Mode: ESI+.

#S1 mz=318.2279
85.0285; 100 C4H5O2+ / 95.0855; 10 C7H11+ / 97.0649; 13 C6H9O+ / 103.0391; 9 C4H7O3+ / 137.0963; 11 C9H13O+ / 139.1122; 9 C9H15O+ /
145.0499; 11 C6H9O4+ / 300.1433; 11 / 302.1029; 11 / 318.2275; 69 C16H32NO5+ precursor
Best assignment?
Lipid: CAR 9:0;O (C16H31NO5, [M+H]+). Only the carbons, unsaturation and extra oxygens of the chain are known. It comes off at 187 s.

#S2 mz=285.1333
81.0701; 8 C6H9+ / 85.0285; 100 C4H5O2+ / 123.1170; 6 C9H15+ / 153.0548; 6 C8H9O3+ / 164.9201; 6 / 165.0548; 14 C9H9O3+ /
167.0705; 13 C9H11O3+ / 207.1019; 38 C12H15O3+ loss of C2H6O3 / 227.1275; 7 C12H19O4+ loss of C2H2O2 / 249.1124; 16 C14H17O4+ loss of 2 H2O
Best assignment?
The ion is C14H21O6+. (p = 0.94). It comes off at 195 s.

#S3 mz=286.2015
60.0812; 12 C3H10N+ / 85.0285; 100 C4H5O2+ / 86.0319; 5 / 97.1013; 3 / 125.0964; 2 / 144.1022; 3 /
227.1278; 8 C12H19O4+ loss of C3H9N / 286.2013; 32 C15H28NO4+ precursor
Annotation?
The ion is C15H28NO4+. (p = 1.00). It comes off at 197 s.

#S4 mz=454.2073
71.9854; 4 / 86.0966; 63 C5H12N+ / 87.0999; 4 / 91.8888; 8 / 127.0470; 5 / 278.1753; 100 C16H24NO3+ /
279.1793; 18 / 298.0522; 4 / 386.6702; 5 / 386.6949; 6
Best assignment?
Ion C22H32NO9+, likely [M+H]+ of C22H31NO9; structure open. (p = 0.95). It comes off at 197 s.
Candidates for C22H31NO9 [M+H]+, with the chance of each: O=C(O)C1OC(Oc2cc(CCCCC(=O)N3CCCCC3)ccc2O)C(O)C(O)C1O (in silico) 12%; O=C(O)C1OC(Oc2ccc(CCCCC(=O)N3CCCCC3)cc2O)C(O)C(O)C1O (in silico) 10%; none of these 78%

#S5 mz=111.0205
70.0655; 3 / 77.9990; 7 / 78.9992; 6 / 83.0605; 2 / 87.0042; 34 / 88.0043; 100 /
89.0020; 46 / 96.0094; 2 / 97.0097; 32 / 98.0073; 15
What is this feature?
Unknown. It comes off at 198 s.

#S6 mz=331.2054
97.0107; 10 C5H5S+ / 144.0657; 9 C6H10NO3+ / 210.1856; 100 C13H24NO+ / 211.1890; 16 / 251.1465; 13 C15H23OS+ loss of CH8N2O2 / 268.1731; 25 C15H26NOS+ loss of CH5NO2 /
269.1284; 12 / 286.1834; 17 C15H28NO2S+ loss of CH3NO / 314.1790; 18 C16H28NO3S+ loss of NH3 / 331.2054; 56 C16H31N2O3S+ precursor
Which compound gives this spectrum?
The ion is C16H31N2O3S+. Likely class: Carboxylic acids and derivatives. (p = 0.94). It comes off at 199 s.

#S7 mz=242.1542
81.0701; 5 C6H9+ / 95.0856; 10 C7H11+ / 97.0650; 5 C6H9O+ / 121.1014; 5 C9H13+ / 123.0807; 6 C8H11O+ / 161.1327; 21 C12H17+ loss of C4H3NO /
167.0858; 100 C13H11+ loss of C3H9NO / 168.0890; 15 / 189.1279; 6 C13H17O+ loss of C3H3N / 226.1805; 5
What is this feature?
The ion is C16H20NO+. Likely class: Benzene and substituted derivatives. (p = 1.00). It comes off at 201 s.

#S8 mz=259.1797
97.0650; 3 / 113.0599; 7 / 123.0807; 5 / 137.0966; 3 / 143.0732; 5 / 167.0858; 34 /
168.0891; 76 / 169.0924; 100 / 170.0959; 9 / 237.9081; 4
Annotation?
No confident match or formula. It comes off at 205 s.

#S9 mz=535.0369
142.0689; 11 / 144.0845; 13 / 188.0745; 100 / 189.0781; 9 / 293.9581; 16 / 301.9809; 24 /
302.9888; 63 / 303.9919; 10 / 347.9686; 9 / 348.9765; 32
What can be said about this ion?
No annotation. It comes off at 210 s.

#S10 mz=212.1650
83.0857; 33 C6H11+ / 88.0758; 45 / 107.0857; 33 C8H11+ / 109.1014; 51 C8H13+ / 111.0807; 34 C7H11O+ / 121.1015; 74 C9H13+ loss of C3H9NO2 /
137.0966; 100 C9H13O+ loss of C3H9NO / 149.1327; 75 C11H17+ loss of CH5NO2 / 177.1279; 62 C12H17O+ loss of H2O + NH3 / 195.1386; 59 C12H19O2+ loss of NH3
Annotation?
The ion is C12H22NO2+. (p = 1.00). It comes off at 212 s.

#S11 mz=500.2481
85.0286; 8 C4H5O2+ / 141.0186; 12 C6H5O4+ / 151.0756; 100 C9H11O2+ / 152.0789; 14 / 175.0757; 8 C11H11O2+ / 191.1069; 38 C12H15O2+ /
271.1696; 16 C18H23O2+ / 289.1800; 51 C18H25O3+ / 290.1830; 14 / 402.2923; 7
What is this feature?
Ion C24H38NO10+, likely [M+NH4]+ of C24H34O10; structure open. (p = 0.94). It comes off at 228 s.

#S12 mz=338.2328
60.0813; 16 C3H10N+ / 79.0545; 8 C6H7+ / 81.0701; 5 C6H9+ / 85.0285; 100 C4H5O2+ / 93.0700; 24 C7H9+ / 107.0856; 9 C8H11+ /
133.1016; 9 C10H13+ / 135.1172; 35 C10H15+ / 157.0497; 6 C7H9O4+ / 338.2329; 76 C19H32NO4+ precursor
Annotation?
The ion is C19H32NO4+. (p = 1.00). It comes off at 230 s.

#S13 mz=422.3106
113.0963; 20 C7H13O+ / 165.1277; 21 C11H17O+ / 259.1541; 19 / 277.2162; 100 C18H29O2+ / 278.2196; 22 / 295.2271; 64 C18H31O3+ /
296.2312; 22 / 351.2530; 18 C21H35O4+ loss of H9NO3 / 369.2636; 50 C21H37O5+ loss of 2 H2O + NH3 / 387.2747; 31 C21H39O6+ loss of H2O + NH3
Which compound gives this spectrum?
Ion C21H44NO7+, likely [M+NH4]+ of C21H40O7; structure open. (p = 0.94). It comes off at 232 s.

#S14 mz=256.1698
81.0701; 9 C6H9+ / 83.0857; 7 C6H11+ / 95.0856; 11 C7H11+ / 109.1014; 7 C8H13+ / 135.1172; 8 C10H15+ / 147.1171; 16 C11H15+ /
161.1325; 15 C12H17+ loss of C5H5NO / 167.0858; 100 C13H11+ loss of C4H11NO / 168.0891; 13 / 175.1485; 10 C13H19+ loss of C4H3NO
Which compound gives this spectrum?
The ion is C17H22NO+. (p = 0.99). It comes off at 234 s.

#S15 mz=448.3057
76.0396; 69 C2H6NO2+ / 158.0811; 21 C7H12NO3+ / 209.1332; 40 C16H17+ / 213.1645; 21 C16H21+ / 227.1430; 31 C16H19O+ / 319.2423; 53 C24H31+ /
337.2527; 97 C24H33O+ / 338.2563; 29 / 412.2850; 100 C26H38NO3+ loss of 2 H2O / 413.2884; 35
What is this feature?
The ion is C26H42NO5+. Likely class: Steroids and steroid derivatives. (p = 1.00). It comes off at 235 s.

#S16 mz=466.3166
76.0396; 40 C2H6NO2+ / 158.0813; 29 C7H12NO3+ / 209.1329; 40 C16H17+ / 213.1643; 22 C16H21+ / 227.1432; 27 C16H19O+ / 319.2421; 45 C24H31+ /
337.2528; 85 C24H33O+ / 338.2561; 25 / 412.2849; 100 C26H38NO3+ loss of 3 H2O / 413.2883; 34
Annotation?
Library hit: glycocholic acid; C26H43NO6; [M+H]+; CC(CCC(=O)NCC(=O)O)C1CCC2C3C(O)CC4CC(O)CCC4(C)C3CC(O)C12C. It comes off at 235 s.

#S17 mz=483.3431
76.0396; 23 C2H6NO2+ / 158.0814; 15 C7H12NO3+ / 227.1432; 18 C16H19O+ / 319.2426; 33 C24H31+ / 337.2528; 48 C24H33O+ / 338.2560; 18 /
412.2846; 100 C26H38NO3+ loss of H9NO3 / 413.2888; 23 / 430.2956; 31 C26H40NO4+ loss of 2 H2O + NH3 / 448.3054; 17
Which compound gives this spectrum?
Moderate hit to glycocholic acid, CC(CCC(=O)NCC(=O)O)C1CCC2C3C(O)CC4CC(O)CCC4(C)C3CC(O)C12C; C26H43NO6 as [M+NH4]+. The formula is firmer than the structure. It comes off at 235 s.

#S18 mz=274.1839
67.0546; 15 C5H7+ / 81.0701; 47 C6H9+ / 95.0856; 45 C7H11+ / 119.0859; 14 C9H11+ / 135.1173; 18 C10H15+ / 137.1329; 100 C10H17+ /
161.1326; 53 C12H17+ / 179.1434; 39 C12H19O+ loss of C2H9NOS / 239.1645; 16 / 257.1572; 14 C14H25O2S+ loss of NH3
Annotation?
Ion formula probably C14H28NO2S+. (p = 0.71). It comes off at 236 s.

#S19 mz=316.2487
60.0812; 14 C3H10N+ / 71.0856; 8 C5H11+ / 77.0058; 12 / 85.0285; 100 C4H5O2+ / 97.0649; 8 C6H9O+ / 99.0442; 14 C5H7O2+ /
155.1431; 10 C10H19O+ / 164.0707; 21 / 299.1390; 14 / 316.2485; 52 C17H34NO4+ precursor
Identity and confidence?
Level 3: CAR 10:0 | C17H33NO4 | [M+H]+. It comes off at 237 s.

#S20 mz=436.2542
69.0702; 23 C5H9+ / 81.0701; 18 C6H9+ / 83.0856; 18 C6H11+ / 95.0855; 27 C7H11+ / 97.1012; 30 C7H13+ / 109.1014; 24 C8H13+ /
133.1015; 25 C10H13+ / 189.1641; 100 C14H21+ / 190.1678; 21 / 207.1747; 58 C14H23O+
What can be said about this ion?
Ion C20H38NO9+, likely [M+NH4]+ of C20H34O9; structure open. (p = 0.94). It comes off at 240 s.

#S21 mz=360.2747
60.0812; 10 C3H10N+ / 81.0700; 3 / 85.0285; 100 C4H5O2+ / 86.0318; 4 / 103.0390; 5 C4H7O3+ / 144.1022; 4 C7H14NO2+ /
145.0499; 7 C6H9O4+ / 163.1482; 3 / 181.1588; 3 / 360.2746; 53 C19H38NO5+ precursor
Best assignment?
Level 3: CAR 12:0;O | C19H37NO5 | [M+H]+. It comes off at 241 s.

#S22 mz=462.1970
141.0184; 2 / 209.1175; 100 C12H17O3+ / 210.1209; 14 / 251.1278; 74 C14H19O4+ / 252.1311; 13 / 269.1385; 9 C14H21O5+ /
367.1380; 2 / 409.1496; 6 C20H25O9+ loss of 2 H2O + NH3 / 410.1528; 2
Best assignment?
Ion C20H32NO11+, likely [M+NH4]+ of C20H28O11; structure open. (p = 0.99). It comes off at 244 s.

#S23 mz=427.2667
141.0186; 4 C6H5O4+ / 142.9392; 2 / 153.0546; 2 / 209.1176; 42 C12H17O3+ / 210.1208; 5 / 251.1276; 8 /
275.1280; 2 / 367.1385; 4 / 409.1490; 2 / 427.2668; 100 C21H40NaO7+ precursor
What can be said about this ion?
Ion C21H40NaO7+, likely [M+Na]+ of C21H40O7; structure open. This ion alone may not settle the call. (p = 0.91). It comes off at 247 s.

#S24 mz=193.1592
58.0656; 40 / 81.0701; 68 C6H9+ / 93.0699; 45 C7H9+ / 95.0855; 50 C7H11+ loss of C6H10O / 105.0700; 34 C8H9+ loss of C5H12O / 133.1015; 43 C10H13+ loss of C3H8O /
135.0445; 67 / 138.0665; 49 / 175.1484; 100 C13H19+ loss of H2O / 193.1593; 95 C13H21O+ precursor
Which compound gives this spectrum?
The ion is C13H21O+. Possibly formed in the source. (p = 0.98). It comes off at 248 s.

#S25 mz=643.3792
76.0396; 23 C2H6NO2+ / 158.0810; 14 C7H12NO3+ / 201.1644; 17 C15H21+ / 215.1793; 8 C16H23+ / 321.2576; 11 C24H33+ / 339.2688; 21 C24H35O+ /
414.3004; 100 C26H40NO3+ / 415.3041; 29 / 432.3104; 22 C26H42NO4+ / 433.3145; 9
What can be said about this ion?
Ion C32H55N2O11+, likely [M+NH4]+ of C32H51NO11; structure open. (p = 0.92). It comes off at 248 s.
Candidates for C32H51NO11 [M+NH4]+, with the chance of each: Glycochenodeoxycholic acid 3-glucuronide, CC(CCC(=O)NCC(=O)O)C1CCC2C3C(O)CC4CC(OC5OC(C(=O)O)C(O)C(O)C5O)CCC4(C)C3CCC12C 30%; none of these 70%

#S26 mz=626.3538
76.0396; 19 C2H6NO2+ / 149.1329; 10 C11H17+ / 158.0813; 9 C7H12NO3+ / 161.1327; 10 C12H17+ / 215.1794; 11 C16H23+ / 321.2586; 16 C24H33+ /
339.2684; 30 C24H35O+ / 414.3005; 100 C26H40NO3+ / 415.3026; 26 / 432.3111; 11 C26H42NO4+
What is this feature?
Ion C32H52NO11+, likely [M+H]+ of C32H51NO11; structure open. (p = 0.95). It comes off at 249 s.
Candidates for C32H51NO11 [M+H]+, with the chance of each: Glycochenodeoxycholic acid 3-glucuronide, CC(CCC(=O)NCC(=O)O)C1CCC2C3C(O)CC4CC(OC5OC(C(=O)O)C(O)C(O)C5O)CCC4(C)C3CCC12C 17%; CC(CCC(=O)NCC(=O)O)C1CCC2C3CCC4CC(OC5OC(C(=O)O)C(O)C(O)C5O)CCC4(C)C3CC(O)C12C (in silico) 12%; none of these 71%

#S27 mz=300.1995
79.0545; 29 C6H7+ / 81.0701; 33 C6H9+ / 93.0699; 43 C7H9+ / 95.0856; 28 C7H11+ / 107.0857; 27 C8H11+ / 121.1014; 37 C9H13+ /
135.0809; 17 C9H11O+ / 139.0758; 20 C8H11O2+ / 163.1482; 100 C12H19+ / 283.1732; 43 C16H27O2S+ loss of NH3
Identity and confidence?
The ion is C16H30NO2S+. (p = 0.93). It comes off at 251 s.

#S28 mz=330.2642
60.0813; 7 C3H10N+ / 71.0859; 4 C5H11+ / 85.0286; 100 C4H5O2+ / 85.1014; 5 C6H13+ / 86.0319; 4 / 113.0964; 3 /
271.1908; 11 C15H27O4+ loss of C3H9N / 272.1939; 4 / 295.2268; 5 C18H31O3+ loss of H2O + NH3 / 330.2642; 45 C18H36NO4+ precursor
What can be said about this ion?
Lipid: CAR 11:0 (C18H35NO4, [M+H]+). It comes off at 252 s.

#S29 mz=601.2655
225.1024; 2 / 243.1125; 6 C14H15N2O2+ / 271.1444; 4 / 285.1232; 13 C16H17N2O3+ / 286.1274; 4 / 299.1391; 100 C17H19N2O3+ /
300.1426; 21 / 301.1555; 2 / 303.1341; 13 C16H19N2O4+ / 304.1376; 2
Identity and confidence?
The ion is C33H37N4O7+. Likely class: Tetrapyrroles and derivatives. (p = 0.95). It comes off at 252 s.

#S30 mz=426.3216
145.1014; 4 C11H13+ / 159.1169; 6 C12H15+ / 213.1642; 7 C16H21+ / 245.1537; 6 / 319.2422; 5 / 337.2528; 7 C24H33O+ loss of H11NO4 /
355.2634; 100 C24H35O2+ loss of H9NO3 / 356.2667; 29 / 373.2738; 33 C24H37O3+ loss of 2 H2O + NH3 / 374.2772; 10
Which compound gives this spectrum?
[M+NH4]+ of cholic acid (C24H40O5); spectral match. CC(CCC(=O)O)C1CCC2C3C(O)CC4CC(O)CCC4(C)C3CC(O)C12C. It comes off at 255 s.

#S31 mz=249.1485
93.0700; 87 C7H9+ / 95.0856; 35 C7H11+ / 107.0495; 44 C7H7O+ / 107.0855; 41 C8H11+ / 121.0650; 44 C8H9O+ / 121.1014; 63 C9H13+ /
135.0809; 100 C9H11O+ / 149.0600; 35 C9H9O2+ / 175.1120; 68 C12H15O+ loss of C3H6O2 / 208.9442; 43
Which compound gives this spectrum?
The ion is C15H21O3+. (p = 1.00). It comes off at 257 s.

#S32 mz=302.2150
69.0702; 22 C5H9+ / 81.0701; 45 C6H9+ / 83.0857; 24 C6H11+ / 95.0856; 58 C7H11+ / 107.0857; 21 C8H11+ / 109.1014; 53 C8H13+ /
133.1015; 26 C10H13+ / 165.1640; 100 C12H21+ / 189.1643; 75 C14H21+ / 207.1748; 47 C14H23O+ loss of C2H9NOS
Best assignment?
Ion formula probably C16H32NO2S+. (p = 0.81). It comes off at 265 s.

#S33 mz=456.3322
60.0813; 32 C3H10N+ / 69.0702; 11 C5H9+ / 85.0285; 100 C4H5O2+ / 90.9767; 11 / 95.0856; 11 C7H11+ / 121.1015; 17 C9H13+ /
135.1172; 11 C10H15+ / 184.8895; 13 / 277.2170; 18 C18H29O2+ / 456.3320; 55 C25H46NO6+ precursor
What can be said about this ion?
Lipid: CAR 18:2;O2 (C25H45NO6, [M+H]+). It comes off at 266 s.

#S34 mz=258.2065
81.0702; 17 C6H9+ / 95.0858; 19 C7H11+ / 163.1486; 20 C12H19+ loss of C2H9NO3 / 180.1752; 18 C12H22N+ loss of C2H6O3 / 187.1489; 16 C14H19+ loss of H9NO3 / 207.8765; 21 /
223.1694; 39 C14H23O2+ loss of H2O + NH3 / 226.1804; 100 C13H24NO2+ loss of CH4O / 227.1840; 18 / 241.1806; 21 C14H25O3+ loss of NH3
Identity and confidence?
The ion is C14H28NO3+. (p = 0.99). It comes off at 268 s.

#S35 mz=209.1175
57.0704; 11 C4H9+ / 117.9598; 15 / 135.0444; 19 C8H7O2+ loss of C4H10O / 139.0394; 27 C7H7O3+ loss of C5H10 / 139.1234; 5 / 153.0548; 45 C8H9O3+ loss of C4H8 /
154.0581; 5 / 167.1544; 7 / 193.1232; 9 / 209.1176; 100 C12H17O3+ precursor
Which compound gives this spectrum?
The ion is C12H17O3+. (p = 1.00). It comes off at 272 s.

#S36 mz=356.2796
60.0812; 12 C3H10N+ / 69.0702; 3 / 83.0857; 6 C6H11+ / 85.0285; 100 C4H5O2+ / 86.0318; 4 / 95.0856; 3 /
97.1013; 5 C7H13+ / 177.1640; 3 / 297.2061; 7 C17H29O4+ loss of C3H9N / 356.2796; 39 C20H38NO4+ precursor
What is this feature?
Level 3: CAR 13:1 | C20H37NO4 | [M+H]+. It comes off at 272 s.

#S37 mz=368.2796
60.0812; 15 C3H10N+ / 69.0702; 4 C5H9+ / 81.0701; 6 C6H9+ / 85.0285; 100 C4H5O2+ / 86.0318; 5 / 95.0855; 4 C7H11+ /
144.1021; 4 / 189.1642; 6 C14H21+ / 264.9886; 4 / 368.2797; 45 C21H38NO4+ precursor
What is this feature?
CAR 14:2, C21H37NO4, [M+H]+; acylcarnitine by its class-specific fragments. It comes off at 272 s.

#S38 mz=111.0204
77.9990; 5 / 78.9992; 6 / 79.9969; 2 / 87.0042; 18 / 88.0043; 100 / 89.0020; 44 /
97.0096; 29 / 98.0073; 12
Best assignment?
Unassigned. It comes off at 273 s.

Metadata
Source: Homo sapiens
Mass spectrometer: Q Exactive
Study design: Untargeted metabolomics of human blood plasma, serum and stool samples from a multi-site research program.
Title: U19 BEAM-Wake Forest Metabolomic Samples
